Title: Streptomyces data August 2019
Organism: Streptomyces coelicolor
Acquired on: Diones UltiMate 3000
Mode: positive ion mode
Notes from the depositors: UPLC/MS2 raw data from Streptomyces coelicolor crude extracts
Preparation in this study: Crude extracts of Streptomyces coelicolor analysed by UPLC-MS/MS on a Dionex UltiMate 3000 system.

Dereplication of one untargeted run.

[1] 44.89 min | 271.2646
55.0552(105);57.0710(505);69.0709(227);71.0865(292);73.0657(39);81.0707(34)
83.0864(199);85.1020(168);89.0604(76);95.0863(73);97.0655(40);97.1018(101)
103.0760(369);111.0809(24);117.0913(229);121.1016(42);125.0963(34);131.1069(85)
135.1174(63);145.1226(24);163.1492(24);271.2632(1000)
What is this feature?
C17H35O2+; most likely C17H34O2 as [M+H]+. No structure assigned. Class: Fatty Acyls.
Peak assignments: 55.0552: C4H7+ | 57.0710: C4H9+ | 69.0709: C5H9+ | 71.0865: C5H11+ | 73.0657: C4H9O+ loss of C13H26O | 81.0707: C6H9+ loss of C11H26O2 | 83.0864: C6H11+ loss of C11H24O2 | 85.1020: C6H13+ loss of C11H22O2 | 95.0863: C7H11+ loss of C10H24O2 | 97.0655: C6H9O+ loss of C11H26O | 97.1018: C7H13+ loss of C10H22O2 | 103.0760: C5H11O2+ loss of C12H24 | 111.0809: C7H11O+ loss of C10H24O | 117.0913: C6H13O2+ loss of C11H22 | 121.1016: C9H13+ loss of C8H22O2 | 125.0963: C8H13O+ loss of C9H22O | 131.1069: C7H15O2+ loss of C10H20 | 135.1174: C10H15+ loss of C7H20O2 | 145.1226: C8H17O2+ loss of C9H18 | 271.2632: C17H35O2+ precursor
Chance of each structure for C17H34O2 [M+H]+: Methyl hexadecanoate, CCCCCCCCCCCCCCCC(=O)OC 38% | other 62%

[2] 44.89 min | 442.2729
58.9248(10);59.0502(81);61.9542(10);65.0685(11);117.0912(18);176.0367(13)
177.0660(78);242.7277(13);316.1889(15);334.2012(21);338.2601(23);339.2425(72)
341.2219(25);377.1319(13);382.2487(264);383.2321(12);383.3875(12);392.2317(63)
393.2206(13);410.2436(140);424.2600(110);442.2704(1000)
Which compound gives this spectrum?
No confident match or formula.

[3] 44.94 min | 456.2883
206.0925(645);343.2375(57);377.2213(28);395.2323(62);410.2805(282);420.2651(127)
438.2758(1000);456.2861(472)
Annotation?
No annotation.

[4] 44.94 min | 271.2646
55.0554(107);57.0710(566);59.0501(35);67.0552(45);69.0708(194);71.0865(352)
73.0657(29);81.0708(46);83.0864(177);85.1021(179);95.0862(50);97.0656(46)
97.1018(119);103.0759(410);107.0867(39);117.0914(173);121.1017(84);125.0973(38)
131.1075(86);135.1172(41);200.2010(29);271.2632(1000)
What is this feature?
C17H35O2+; most likely C17H34O2 as [M+H]+. No structure assigned. Class: Fatty Acyls.
Peak assignments: 55.0554: C4H7+ | 57.0710: C4H9+ | 59.0501: C3H7O+ | 67.0552: C5H7+ | 69.0708: C5H9+ | 71.0865: C5H11+ | 73.0657: C4H9O+ loss of C13H26O | 81.0708: C6H9+ loss of C11H26O2 | 83.0864: C6H11+ loss of C11H24O2 | 85.1021: C6H13+ loss of C11H22O2 | 95.0862: C7H11+ loss of C10H24O2 | 97.0656: C6H9O+ loss of C11H26O | 97.1018: C7H13+ loss of C10H22O2 | 103.0759: C5H11O2+ loss of C12H24 | 107.0867: C8H11+ loss of C9H24O2 | 117.0914: C6H13O2+ loss of C11H22 | 121.1017: C9H13+ loss of C8H22O2 | 125.0973: C8H13O+ loss of C9H22O | 131.1075: C7H15O2+ loss of C10H20 | 135.1172: C10H15+ loss of C7H20O2 | 271.2632: C17H35O2+ precursor
Chance of each structure for C17H34O2 [M+H]+: Methyl hexadecanoate, CCCCCCCCCCCCCCCC(=O)OC 38% | other 62%

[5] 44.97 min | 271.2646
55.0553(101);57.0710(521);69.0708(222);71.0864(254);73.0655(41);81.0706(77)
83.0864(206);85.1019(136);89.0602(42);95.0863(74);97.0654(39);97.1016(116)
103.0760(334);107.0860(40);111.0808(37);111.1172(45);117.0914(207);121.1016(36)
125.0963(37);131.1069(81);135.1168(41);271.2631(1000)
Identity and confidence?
C17H35O2+; most likely C17H34O2 as [M+H]+. No structure assigned. Class: Fatty Acyls.
Peak assignments: 55.0553: C4H7+ | 57.0710: C4H9+ | 69.0708: C5H9+ | 71.0864: C5H11+ | 73.0655: C4H9O+ loss of C13H26O | 81.0706: C6H9+ loss of C11H26O2 | 83.0864: C6H11+ loss of C11H24O2 | 85.1019: C6H13+ loss of C11H22O2 | 95.0863: C7H11+ loss of C10H24O2 | 97.0654: C6H9O+ loss of C11H26O | 97.1016: C7H13+ loss of C10H22O2 | 103.0760: C5H11O2+ loss of C12H24 | 107.0860: C8H11+ loss of C9H24O2 | 111.0808: C7H11O+ loss of C10H24O | 111.1172: C8H15+ loss of C9H20O2 | 117.0914: C6H13O2+ loss of C11H22 | 121.1016: C9H13+ loss of C8H22O2 | 125.0963: C8H13O+ loss of C9H22O | 131.1069: C7H15O2+ loss of C10H20 | 135.1168: C10H15+ loss of C7H20O2 | 271.2631: C17H35O2+ precursor
Chance of each structure for C17H34O2 [M+H]+: Methyl hexadecanoate, CCCCCCCCCCCCCCCC(=O)OC 38% | other 62%

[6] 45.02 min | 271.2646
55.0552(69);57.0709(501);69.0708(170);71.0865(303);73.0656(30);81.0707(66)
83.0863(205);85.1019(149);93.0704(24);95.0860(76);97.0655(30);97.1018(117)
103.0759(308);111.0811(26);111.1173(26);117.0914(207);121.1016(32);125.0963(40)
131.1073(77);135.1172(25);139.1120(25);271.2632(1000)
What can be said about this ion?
C17H35O2+; most likely C17H34O2 as [M+H]+. No structure assigned. Class: Fatty Acyls.
Peak assignments: 55.0552: C4H7+ | 57.0709: C4H9+ | 69.0708: C5H9+ | 71.0865: C5H11+ | 73.0656: C4H9O+ loss of C13H26O | 81.0707: C6H9+ loss of C11H26O2 | 83.0863: C6H11+ loss of C11H24O2 | 85.1019: C6H13+ loss of C11H22O2 | 93.0704: C7H9+ loss of C10H26O2 | 95.0860: C7H11+ loss of C10H24O2 | 97.0655: C6H9O+ loss of C11H26O | 97.1018: C7H13+ loss of C10H22O2 | 103.0759: C5H11O2+ loss of C12H24 | 111.0811: C7H11O+ loss of C10H24O | 111.1173: C8H15+ loss of C9H20O2 | 117.0914: C6H13O2+ loss of C11H22 | 121.1016: C9H13+ loss of C8H22O2 | 125.0963: C8H13O+ loss of C9H22O | 131.1073: C7H15O2+ loss of C10H20 | 135.1172: C10H15+ loss of C7H20O2 | 139.1120: C9H15O+ loss of C8H20O | 271.2632: C17H35O2+ precursor
Chance of each structure for C17H34O2 [M+H]+: Methyl hexadecanoate, CCCCCCCCCCCCCCCC(=O)OC 38% | other 62%

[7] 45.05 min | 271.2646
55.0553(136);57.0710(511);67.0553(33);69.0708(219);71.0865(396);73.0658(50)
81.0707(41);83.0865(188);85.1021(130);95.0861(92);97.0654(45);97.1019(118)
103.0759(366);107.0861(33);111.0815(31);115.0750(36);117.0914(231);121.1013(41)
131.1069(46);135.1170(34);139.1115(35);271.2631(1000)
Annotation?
C17H35O2+; most likely C17H34O2 as [M+H]+. No structure assigned. Class: Fatty Acyls.
Peak assignments: 55.0553: C4H7+ | 57.0710: C4H9+ | 67.0553: C5H7+ | 69.0708: C5H9+ | 71.0865: C5H11+ | 73.0658: C4H9O+ loss of C13H26O | 81.0707: C6H9+ loss of C11H26O2 | 83.0865: C6H11+ loss of C11H24O2 | 85.1021: C6H13+ loss of C11H22O2 | 95.0861: C7H11+ loss of C10H24O2 | 97.0654: C6H9O+ loss of C11H26O | 97.1019: C7H13+ loss of C10H22O2 | 103.0759: C5H11O2+ loss of C12H24 | 107.0861: C8H11+ loss of C9H24O2 | 111.0815: C7H11O+ loss of C10H24O | 117.0914: C6H13O2+ loss of C11H22 | 121.1013: C9H13+ loss of C8H22O2 | 131.1069: C7H15O2+ loss of C10H20 | 135.1170: C10H15+ loss of C7H20O2 | 271.2631: C17H35O2+ precursor
Chance of each structure for C17H34O2 [M+H]+: Methyl hexadecanoate, CCCCCCCCCCCCCCCC(=O)OC 38% | other 62%

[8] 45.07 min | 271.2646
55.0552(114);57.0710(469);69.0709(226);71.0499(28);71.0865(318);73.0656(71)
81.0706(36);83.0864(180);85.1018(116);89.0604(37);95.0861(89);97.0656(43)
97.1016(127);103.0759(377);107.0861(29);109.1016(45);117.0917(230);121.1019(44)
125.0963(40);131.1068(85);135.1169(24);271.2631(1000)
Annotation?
C17H35O2+; most likely C17H34O2 as [M+H]+. No structure assigned. Class: Fatty Acyls.
Peak assignments: 55.0552: C4H7+ | 57.0710: C4H9+ | 69.0709: C5H9+ | 71.0499: C4H7O+ | 71.0865: C5H11+ | 73.0656: C4H9O+ loss of C13H26O | 81.0706: C6H9+ loss of C11H26O2 | 83.0864: C6H11+ loss of C11H24O2 | 85.1018: C6H13+ loss of C11H22O2 | 95.0861: C7H11+ loss of C10H24O2 | 97.0656: C6H9O+ loss of C11H26O | 97.1016: C7H13+ loss of C10H22O2 | 103.0759: C5H11O2+ loss of C12H24 | 107.0861: C8H11+ loss of C9H24O2 | 109.1016: C8H13+ loss of C9H22O2 | 117.0917: C6H13O2+ loss of C11H22 | 121.1019: C9H13+ loss of C8H22O2 | 125.0963: C8H13O+ loss of C9H22O | 131.1068: C7H15O2+ loss of C10H20 | 135.1169: C10H15+ loss of C7H20O2 | 271.2631: C17H35O2+ precursor
Chance of each structure for C17H34O2 [M+H]+: Methyl hexadecanoate, CCCCCCCCCCCCCCCC(=O)OC 38% | other 62%

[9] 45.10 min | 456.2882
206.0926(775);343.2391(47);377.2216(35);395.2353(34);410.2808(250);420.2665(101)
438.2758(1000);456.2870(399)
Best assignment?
Not annotated.

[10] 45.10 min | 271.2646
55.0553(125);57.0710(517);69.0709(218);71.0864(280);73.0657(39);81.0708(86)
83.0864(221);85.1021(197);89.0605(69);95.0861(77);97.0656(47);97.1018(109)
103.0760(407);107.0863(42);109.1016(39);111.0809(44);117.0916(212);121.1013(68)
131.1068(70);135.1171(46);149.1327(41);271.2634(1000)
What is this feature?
C17H35O2+; most likely C17H34O2 as [M+H]+. No structure assigned. Class: Fatty Acyls.
Peak assignments: 55.0553: C4H7+ | 57.0710: C4H9+ | 69.0709: C5H9+ | 71.0864: C5H11+ | 73.0657: C4H9O+ loss of C13H26O | 81.0708: C6H9+ loss of C11H26O2 | 83.0864: C6H11+ loss of C11H24O2 | 85.1021: C6H13+ loss of C11H22O2 | 95.0861: C7H11+ loss of C10H24O2 | 97.0656: C6H9O+ loss of C11H26O | 97.1018: C7H13+ loss of C10H22O2 | 103.0760: C5H11O2+ loss of C12H24 | 107.0863: C8H11+ loss of C9H24O2 | 109.1016: C8H13+ loss of C9H22O2 | 111.0809: C7H11O+ loss of C10H24O | 117.0916: C6H13O2+ loss of C11H22 | 121.1013: C9H13+ loss of C8H22O2 | 131.1068: C7H15O2+ loss of C10H20 | 135.1171: C10H15+ loss of C7H20O2 | 149.1327: C11H17+ loss of C6H18O2 | 271.2634: C17H35O2+ precursor
Chance of each structure for C17H34O2 [M+H]+: Methyl hexadecanoate, CCCCCCCCCCCCCCCC(=O)OC 38% | other 62%

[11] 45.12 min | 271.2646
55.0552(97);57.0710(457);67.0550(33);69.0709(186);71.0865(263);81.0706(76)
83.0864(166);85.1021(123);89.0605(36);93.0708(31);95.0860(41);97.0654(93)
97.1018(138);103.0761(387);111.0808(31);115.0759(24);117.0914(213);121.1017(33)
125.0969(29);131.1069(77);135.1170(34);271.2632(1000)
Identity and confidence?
C17H35O2+; most likely C17H34O2 as [M+H]+. No structure assigned. Class: Fatty Acyls.
Peak assignments: 55.0552: C4H7+ | 57.0710: C4H9+ | 67.0550: C5H7+ | 69.0709: C5H9+ | 71.0865: C5H11+ | 81.0706: C6H9+ loss of C11H26O2 | 83.0864: C6H11+ loss of C11H24O2 | 85.1021: C6H13+ loss of C11H22O2 | 93.0708: C7H9+ loss of C10H26O2 | 95.0860: C7H11+ loss of C10H24O2 | 97.0654: C6H9O+ loss of C11H26O | 97.1018: C7H13+ loss of C10H22O2 | 103.0761: C5H11O2+ loss of C12H24 | 111.0808: C7H11O+ loss of C10H24O | 115.0759: C6H11O2+ loss of C11H24 | 117.0914: C6H13O2+ loss of C11H22 | 121.1017: C9H13+ loss of C8H22O2 | 125.0969: C8H13O+ loss of C9H22O | 131.1069: C7H15O2+ loss of C10H20 | 135.1170: C10H15+ loss of C7H20O2 | 271.2632: C17H35O2+ precursor
Chance of each structure for C17H34O2 [M+H]+: Methyl hexadecanoate, CCCCCCCCCCCCCCCC(=O)OC 38% | other 62%

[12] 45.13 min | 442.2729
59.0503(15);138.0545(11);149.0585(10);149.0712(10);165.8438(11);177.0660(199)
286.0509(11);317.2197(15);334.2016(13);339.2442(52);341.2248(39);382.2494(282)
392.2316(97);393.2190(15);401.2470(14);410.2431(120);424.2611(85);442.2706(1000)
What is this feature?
No confident match or formula.
